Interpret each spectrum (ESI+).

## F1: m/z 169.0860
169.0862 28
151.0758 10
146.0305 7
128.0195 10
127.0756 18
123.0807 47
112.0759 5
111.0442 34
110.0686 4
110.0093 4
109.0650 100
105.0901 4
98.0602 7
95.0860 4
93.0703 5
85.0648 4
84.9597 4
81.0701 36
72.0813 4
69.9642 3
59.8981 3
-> The ion is C9H13O3+. RT 3.7 min.
Peak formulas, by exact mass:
- 81.0701 C6H9+
- 93.0703 C7H9+
- 95.0860 C7H11+
- 109.0650 C7H9O+
- 111.0442 C6H7O2+
- 123.0807 C8H11O+
- 127.0756 C7H11O2+
- 151.0758 C9H11O2+
- 169.0862 C9H13O3+ (precursor)

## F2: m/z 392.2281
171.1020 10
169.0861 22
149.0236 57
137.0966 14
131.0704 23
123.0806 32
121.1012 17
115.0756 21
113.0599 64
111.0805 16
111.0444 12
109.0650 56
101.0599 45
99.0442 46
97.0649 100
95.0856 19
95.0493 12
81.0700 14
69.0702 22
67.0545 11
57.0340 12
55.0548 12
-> C18H34NO8+; most likely C18H30O8 as [M+NH4]+. No structure assigned. RT 3.7 min.
Peak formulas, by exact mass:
- 55.0548 C4H7+
- 57.0340 C3H5O+
- 67.0545 C5H7+
- 69.0702 C5H9+
- 81.0700 C6H9+
- 95.0493 C6H7O+
- 95.0856 C7H11+
- 97.0649 C6H9O+
- 99.0442 C5H7O2+
- 101.0599 C5H9O2+
- 109.0650 C7H9O+
- 111.0444 C6H7O2+
- 111.0805 C7H11O+
- 113.0599 C6H9O2+
- 115.0756 C6H11O2+
- 121.1012 C9H13+
- 123.0806 C8H11O+
- 131.0704 C6H11O3+
- 137.0966 C9H13O+
- 149.0236 C8H5O3+
- 169.0861 C9H13O3+
- 171.1020 C9H15O3+
Chance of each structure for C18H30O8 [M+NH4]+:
- CC(OCC1CO1)C(OCC1CO1)C(OCC1CO1)C(C)OCC1CO1 (7%)
- C(OCC(COCC1CO1)C(COCC1CO1)COCC1CO1)C1CO1 (4%)
- something else (89%)

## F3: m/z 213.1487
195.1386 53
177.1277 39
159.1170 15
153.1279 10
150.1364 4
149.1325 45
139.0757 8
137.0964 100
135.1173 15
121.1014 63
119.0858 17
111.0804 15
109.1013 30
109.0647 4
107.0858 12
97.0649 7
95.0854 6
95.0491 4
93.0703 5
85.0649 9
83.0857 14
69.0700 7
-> C12H21O3+; most likely C12H20O3 as [M+H]+. No structure assigned. RT 3.7 min.
Peak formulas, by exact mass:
- 69.0700 C5H9+
- 83.0857 C6H11+
- 85.0649 C5H9O+
- 93.0703 C7H9+
- 95.0491 C6H7O+
- 95.0854 C7H11+
- 97.0649 C6H9O+
- 107.0858 C8H11+
- 109.0647 C7H9O+
- 109.1013 C8H13+
- 111.0804 C7H11O+
- 119.0858 C9H11+
- 121.1014 C9H13+
- 135.1173 C10H15+
- 137.0964 C9H13O+
- 139.0757 C8H11O2+
- 149.1325 C11H17+
- 153.1279 C10H17O+
- 159.1170 C12H15+
- 177.1277 C12H17O+
- 195.1386 C12H19O2+

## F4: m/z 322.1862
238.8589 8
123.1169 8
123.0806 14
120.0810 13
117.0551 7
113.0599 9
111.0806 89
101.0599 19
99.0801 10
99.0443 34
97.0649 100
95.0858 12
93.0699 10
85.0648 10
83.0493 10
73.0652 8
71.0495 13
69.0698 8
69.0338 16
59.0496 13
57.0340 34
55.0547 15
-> C14H28NO7+; most likely C14H24O7 as [M+NH4]+. No structure assigned. RT 3.7 min.
Peak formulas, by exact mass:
- 55.0547 C4H7+
- 57.0340 C3H5O+
- 59.0496 C3H7O+
- 69.0338 C4H5O+
- 69.0698 C5H9+
- 71.0495 C4H7O+
- 73.0652 C4H9O+
- 83.0493 C5H7O+
- 85.0648 C5H9O+
- 93.0699 C7H9+
- 95.0858 C7H11+
- 97.0649 C6H9O+
- 99.0443 C5H7O2+
- 99.0801 C6H11O+
- 101.0599 C5H9O2+
- 111.0806 C7H11O+
- 113.0599 C6H9O2+
- 117.0551 C5H9O3+
- 123.0806 C8H11O+
- 123.1169 C9H15+

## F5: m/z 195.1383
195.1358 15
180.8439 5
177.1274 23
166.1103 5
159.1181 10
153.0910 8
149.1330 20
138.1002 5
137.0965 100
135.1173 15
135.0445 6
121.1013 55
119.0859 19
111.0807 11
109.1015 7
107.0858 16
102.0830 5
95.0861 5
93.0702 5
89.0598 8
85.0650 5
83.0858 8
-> The ion is C12H19O2+. RT 3.7 min.
Peak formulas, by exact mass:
- 83.0858 C6H11+
- 85.0650 C5H9O+
- 93.0702 C7H9+
- 95.0861 C7H11+
- 107.0858 C8H11+
- 109.1015 C8H13+
- 111.0807 C7H11O+
- 119.0859 C9H11+
- 121.1013 C9H13+
- 135.1173 C10H15+
- 137.0965 C9H13O+
- 149.1330 C11H17+
- 153.0910 C9H13O2+
- 159.1181 C12H15+
- 177.1274 C12H17O+

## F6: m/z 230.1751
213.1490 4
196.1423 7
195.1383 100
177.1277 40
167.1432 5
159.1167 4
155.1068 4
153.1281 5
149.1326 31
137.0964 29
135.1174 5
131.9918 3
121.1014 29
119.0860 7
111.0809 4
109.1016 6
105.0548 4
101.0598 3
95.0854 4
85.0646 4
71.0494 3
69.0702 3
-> C12H24NO3+; most likely C12H20O3 as [M+NH4]+. No structure assigned. RT 3.7 min.
Peak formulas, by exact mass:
- 85.0646 C5H9O+
- 95.0854 C7H11+
- 109.1016 C8H13+
- 111.0809 C7H11O+
- 119.0860 C9H11+
- 121.1014 C9H13+
- 135.1174 C10H15+
- 137.0964 C9H13O+
- 149.1326 C11H17+
- 153.1281 C10H17O+
- 155.1068 C9H15O2+
- 167.1432 C11H19O+
- 177.1277 C12H17O+
- 195.1383 C12H19O2+

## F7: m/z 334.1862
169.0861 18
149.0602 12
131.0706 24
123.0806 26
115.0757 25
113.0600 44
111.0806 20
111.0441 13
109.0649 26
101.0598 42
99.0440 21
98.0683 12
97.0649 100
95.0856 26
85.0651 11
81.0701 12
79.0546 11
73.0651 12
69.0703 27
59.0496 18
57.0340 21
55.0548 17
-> C15H28NO7+; most likely C15H24O7 as [M+NH4]+. No structure assigned. RT 3.7 min.
Peak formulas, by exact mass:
- 55.0548 C4H7+
- 57.0340 C3H5O+
- 59.0496 C3H7O+
- 69.0703 C5H9+
- 73.0651 C4H9O+
- 79.0546 C6H7+
- 81.0701 C6H9+
- 85.0651 C5H9O+
- 95.0856 C7H11+
- 97.0649 C6H9O+
- 99.0440 C5H7O2+
- 101.0598 C5H9O2+
- 109.0649 C7H9O+
- 111.0441 C6H7O2+
- 111.0806 C7H11O+
- 113.0600 C6H9O2+
- 115.0757 C6H11O2+
- 123.0806 C8H11O+
- 131.0706 C6H11O3+
- 149.0602 C9H9O2+
- 169.0861 C9H13O3+
Chance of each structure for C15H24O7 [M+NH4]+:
- CC1(C)OCC(C2OC(C)(C)OC2C2OC(C)(C)OC2=O)O1 (11%)
- something else (89%)

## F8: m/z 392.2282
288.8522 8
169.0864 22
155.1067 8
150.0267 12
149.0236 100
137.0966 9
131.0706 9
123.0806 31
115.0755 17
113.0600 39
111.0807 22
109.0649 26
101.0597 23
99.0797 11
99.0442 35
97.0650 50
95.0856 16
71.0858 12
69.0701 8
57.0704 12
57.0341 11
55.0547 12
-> C18H34NO8+; most likely C18H30O8 as [M+NH4]+. No structure assigned. RT 3.8 min.
Peak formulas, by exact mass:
- 55.0547 C4H7+
- 57.0341 C3H5O+
- 57.0704 C4H9+
- 69.0701 C5H9+
- 71.0858 C5H11+
- 95.0856 C7H11+
- 97.0650 C6H9O+
- 99.0442 C5H7O2+
- 99.0797 C6H11O+
- 101.0597 C5H9O2+
- 109.0649 C7H9O+
- 111.0807 C7H11O+
- 113.0600 C6H9O2+
- 115.0755 C6H11O2+
- 123.0806 C8H11O+
- 131.0706 C6H11O3+
- 137.0966 C9H13O+
- 149.0236 C8H5O3+
- 155.1067 C9H15O2+
- 169.0864 C9H13O3+

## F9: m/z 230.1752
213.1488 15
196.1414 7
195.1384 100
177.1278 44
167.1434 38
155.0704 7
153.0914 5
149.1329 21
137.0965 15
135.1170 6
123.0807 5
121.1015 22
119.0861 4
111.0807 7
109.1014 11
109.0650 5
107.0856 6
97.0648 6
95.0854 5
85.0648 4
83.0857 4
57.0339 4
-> Level 3: related to the [M+NH4]+ ion of 2-((1S)-1-Hydroxypentyl)-4-methoxy-2,3-dihydropyran-6-one, CCCCC(O)C1CC(OC)=CC(=O)O1, with +CH2 -O (-1.9793 Da). That gives C12H20O3 ([M+NH4]+). Treat the relationship as a lead only. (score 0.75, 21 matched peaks). RT 3.8 min.
Peak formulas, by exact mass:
- 83.0857 C6H11+
- 85.0648 C5H9O+
- 95.0854 C7H11+
- 97.0648 C6H9O+
- 107.0856 C8H11+
- 109.0650 C7H9O+
- 109.1014 C8H13+
- 111.0807 C7H11O+
- 119.0861 C9H11+
- 121.1015 C9H13+
- 123.0807 C8H11O+
- 135.1170 C10H15+
- 137.0965 C9H13O+
- 149.1329 C11H17+
- 167.1434 C11H19O+
- 177.1278 C12H17O+
- 195.1384 C12H19O2+
- 213.1488 C12H21O3+

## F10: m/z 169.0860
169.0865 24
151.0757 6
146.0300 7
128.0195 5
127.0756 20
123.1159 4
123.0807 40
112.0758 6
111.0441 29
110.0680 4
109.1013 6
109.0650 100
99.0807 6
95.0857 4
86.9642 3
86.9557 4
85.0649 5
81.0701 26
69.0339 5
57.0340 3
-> The ion is C9H13O3+. RT 3.9 min.
Peak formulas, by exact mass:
- 69.0339 C4H5O+
- 81.0701 C6H9+
- 85.0649 C5H9O+
- 95.0857 C7H11+
- 99.0807 C6H11O+
- 109.0650 C7H9O+
- 111.0441 C6H7O2+
- 123.0807 C8H11O+
- 127.0756 C7H11O2+
- 151.0757 C9H11O2+
- 169.0865 C9H13O3+ (precursor)

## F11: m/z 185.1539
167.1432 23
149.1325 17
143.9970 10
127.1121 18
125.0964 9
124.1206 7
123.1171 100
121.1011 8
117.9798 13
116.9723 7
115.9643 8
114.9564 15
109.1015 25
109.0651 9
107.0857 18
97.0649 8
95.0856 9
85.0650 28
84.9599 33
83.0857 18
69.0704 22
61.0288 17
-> C11H21O2+; most likely C11H20O2 as [M+H]+. No structure assigned. RT 3.9 min.
Peak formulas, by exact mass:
- 61.0288 C2H5O2+
- 69.0704 C5H9+
- 83.0857 C6H11+
- 85.0650 C5H9O+
- 95.0856 C7H11+
- 97.0649 C6H9O+
- 107.0857 C8H11+
- 109.1015 C8H13+
- 121.1011 C9H13+
- 123.1171 C9H15+
- 125.0964 C8H13O+
- 127.1121 C8H15O+
- 149.1325 C11H17+
- 167.1432 C11H19O+
Chance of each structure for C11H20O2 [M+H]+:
- undecane-2,9-dione, CCC(=O)CCCCCCC(C)=O (10%)
- CCC(=O)C1(C)CC(O)CC1(C)C (4%)
- something else (86%)

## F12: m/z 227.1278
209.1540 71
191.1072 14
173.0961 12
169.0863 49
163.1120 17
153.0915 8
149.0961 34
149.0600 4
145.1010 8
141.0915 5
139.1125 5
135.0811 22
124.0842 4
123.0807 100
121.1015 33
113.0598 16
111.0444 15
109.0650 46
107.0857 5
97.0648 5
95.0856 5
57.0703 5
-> C12H19O4+; most likely C12H18O4 as [M+H]+. No structure assigned. RT 3.9 min.
Peak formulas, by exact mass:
- 57.0703 C4H9+
- 95.0856 C7H11+
- 97.0648 C6H9O+
- 107.0857 C8H11+
- 109.0650 C7H9O+
- 111.0444 C6H7O2+
- 113.0598 C6H9O2+
- 121.1015 C9H13+
- 123.0807 C8H11O+
- 135.0811 C9H11O+
- 139.1125 C9H15O+
- 141.0915 C8H13O2+
- 145.1010 C11H13+
- 149.0600 C9H9O2+
- 149.0961 C10H13O+
- 153.0915 C9H13O2+
- 163.1120 C11H15O+
- 169.0863 C9H13O3+
- 173.0961 C12H13O+
- 191.1072 C12H15O2+

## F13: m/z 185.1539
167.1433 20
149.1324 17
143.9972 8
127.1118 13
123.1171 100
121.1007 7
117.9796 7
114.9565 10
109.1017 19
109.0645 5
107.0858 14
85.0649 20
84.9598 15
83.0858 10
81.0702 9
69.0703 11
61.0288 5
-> C11H21O2+; most likely C11H20O2 as [M+H]+. No structure assigned. RT 4.0 min.
Peak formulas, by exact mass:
- 61.0288 C2H5O2+
- 69.0703 C5H9+
- 81.0702 C6H9+
- 83.0858 C6H11+
- 85.0649 C5H9O+
- 107.0858 C8H11+
- 109.1017 C8H13+
- 121.1007 C9H13+
- 123.1171 C9H15+
- 127.1118 C8H15O+
- 149.1324 C11H17+
- 167.1433 C11H19O+
Chance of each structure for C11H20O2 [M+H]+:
- undecane-2,9-dione, CCC(=O)CCCCCCC(C)=O (10%)
- CCC(=O)C1(C)CC(O)CC1(C)C (4%)
- something else (86%)

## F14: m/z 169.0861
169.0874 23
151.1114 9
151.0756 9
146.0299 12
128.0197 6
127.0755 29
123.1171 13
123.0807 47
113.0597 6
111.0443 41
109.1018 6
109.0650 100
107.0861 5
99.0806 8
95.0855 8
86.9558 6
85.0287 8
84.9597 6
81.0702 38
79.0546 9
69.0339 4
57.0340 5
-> The ion is C9H13O3+. RT 4.0 min.
Peak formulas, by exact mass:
- 57.0340 C3H5O+
- 79.0546 C6H7+
- 81.0702 C6H9+
- 85.0287 C4H5O2+
- 95.0855 C7H11+
- 99.0806 C6H11O+
- 107.0861 C8H11+
- 109.0650 C7H9O+
- 111.0443 C6H7O2+
- 113.0597 C6H9O2+
- 123.0807 C8H11O+
- 127.0755 C7H11O2+
- 151.0756 C9H11O2+
- 169.0874 C9H13O3+ (precursor)

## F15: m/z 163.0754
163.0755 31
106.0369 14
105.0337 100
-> The ion is C10H11O2+. RT 4.0 min.
Peak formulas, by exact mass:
- 105.0337 C7H5O+
- 163.0755 C10H11O2+ (precursor)
Chance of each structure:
- Allyl benzoate, C=CCOC(=O)c1ccccc1 as [M+H]+ (13%)
- Benzoylacetone, CC(=O)CC(=O)c1ccccc1 as [M+H]+ (11%)
- 3-hydroxypropyl benzoate, O=C(OCCCO)c1ccccc1 as [M+H-H2O]+ (6%)
- something else (70%)

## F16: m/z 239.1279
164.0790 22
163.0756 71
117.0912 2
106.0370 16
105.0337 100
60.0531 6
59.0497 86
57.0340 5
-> C13H19O4+; most likely C13H18O4 as [M+H]+. No structure assigned. RT 4.0 min.
Peak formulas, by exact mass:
- 57.0340 C3H5O+
- 59.0497 C3H7O+
- 105.0337 C7H5O+
- 163.0756 C10H11O2+
Chance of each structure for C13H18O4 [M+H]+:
- 1-(1-hydroxypropan-2-yloxy)propan-2-yl benzoate, CC(CO)OCC(C)OC(=O)c1ccccc1 (5%)
- 3-(3-hydroxypropoxy)propyl benzoate, O=C(OCCCOCCCO)c1ccccc1 (4%)
- 1-(2-hydroxypropoxy)propan-2-yl benzoate, CC(O)COCC(C)OC(=O)c1ccccc1 (3%)
- something else (88%)

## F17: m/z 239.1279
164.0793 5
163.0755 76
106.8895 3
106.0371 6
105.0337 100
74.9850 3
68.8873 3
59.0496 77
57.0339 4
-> C13H19O4+; most likely C13H18O4 as [M+H]+. No structure assigned. RT 4.0 min.
Peak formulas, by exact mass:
- 57.0339 C3H5O+
- 59.0496 C3H7O+
- 105.0337 C7H5O+
- 163.0755 C10H11O2+
Chance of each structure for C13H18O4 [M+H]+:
- 1-(1-hydroxypropan-2-yloxy)propan-2-yl benzoate, CC(CO)OCC(C)OC(=O)c1ccccc1 (5%)
- 3-(3-hydroxypropoxy)propyl benzoate, O=C(OCCCOCCCO)c1ccccc1 (4%)
- 1-(2-hydroxypropoxy)propan-2-yl benzoate, CC(O)COCC(C)OC(=O)c1ccccc1 (3%)
- something else (88%)

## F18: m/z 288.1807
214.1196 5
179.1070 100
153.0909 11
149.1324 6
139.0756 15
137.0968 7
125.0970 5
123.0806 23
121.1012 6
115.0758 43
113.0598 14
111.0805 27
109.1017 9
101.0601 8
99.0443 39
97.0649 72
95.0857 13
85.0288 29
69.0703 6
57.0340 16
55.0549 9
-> C14H26NO5+; most likely C14H22O5 as [M+NH4]+. No structure assigned. RT 4.0 min.
Peak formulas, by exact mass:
- 55.0549 C4H7+
- 57.0340 C3H5O+
- 69.0703 C5H9+
- 85.0288 C4H5O2+
- 95.0857 C7H11+
- 97.0649 C6H9O+
- 99.0443 C5H7O2+
- 101.0601 C5H9O2+
- 109.1017 C8H13+
- 111.0805 C7H11O+
- 113.0598 C6H9O2+
- 115.0758 C6H11O2+
- 121.1012 C9H13+
- 123.0806 C8H11O+
- 125.0970 C8H13O+
- 137.0968 C9H13O+
- 139.0756 C8H11O2+
- 149.1324 C11H17+
- 153.0909 C9H13O2+
- 179.1070 C11H15O2+

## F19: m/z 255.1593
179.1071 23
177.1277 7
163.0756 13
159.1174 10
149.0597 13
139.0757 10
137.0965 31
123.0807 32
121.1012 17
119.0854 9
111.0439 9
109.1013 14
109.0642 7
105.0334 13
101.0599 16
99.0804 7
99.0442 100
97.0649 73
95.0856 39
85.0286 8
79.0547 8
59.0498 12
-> C14H23O4+; most likely C14H22O4 as [M+H]+. No structure assigned. RT 4.1 min.
Peak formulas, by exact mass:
- 59.0498 C3H7O+
- 79.0547 C6H7+
- 85.0286 C4H5O2+
- 95.0856 C7H11+
- 97.0649 C6H9O+
- 99.0442 C5H7O2+
- 99.0804 C6H11O+
- 101.0599 C5H9O2+
- 105.0334 C7H5O+
- 109.0642 C7H9O+
- 109.1013 C8H13+
- 111.0439 C6H7O2+
- 119.0854 C9H11+
- 121.1012 C9H13+
- 123.0807 C8H11O+
- 137.0965 C9H13O+
- 139.0757 C8H11O2+
- 159.1174 C12H15+
- 177.1277 C12H17O+
- 179.1071 C11H15O2+

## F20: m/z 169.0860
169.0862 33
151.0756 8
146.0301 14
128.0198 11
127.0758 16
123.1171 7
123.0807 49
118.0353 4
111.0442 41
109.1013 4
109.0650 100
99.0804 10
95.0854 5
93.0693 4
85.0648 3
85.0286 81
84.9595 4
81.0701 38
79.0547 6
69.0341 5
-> The ion is C9H13O3+. RT 4.1 min.
Peak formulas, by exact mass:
- 69.0341 C4H5O+
- 79.0547 C6H7+
- 81.0701 C6H9+
- 85.0286 C4H5O2+
- 95.0854 C7H11+
- 99.0804 C6H11O+
- 109.0650 C7H9O+
- 111.0442 C6H7O2+
- 123.0807 C8H11O+
- 127.0758 C7H11O2+
- 151.0756 C9H11O2+
- 169.0862 C9H13O3+ (precursor)

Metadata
Sample origin: Homo sapiens
Instrument: Q Exactive
Sample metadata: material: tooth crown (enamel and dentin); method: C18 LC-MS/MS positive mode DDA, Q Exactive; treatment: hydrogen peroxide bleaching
Project: phase 3 300 human teeth samples
Repository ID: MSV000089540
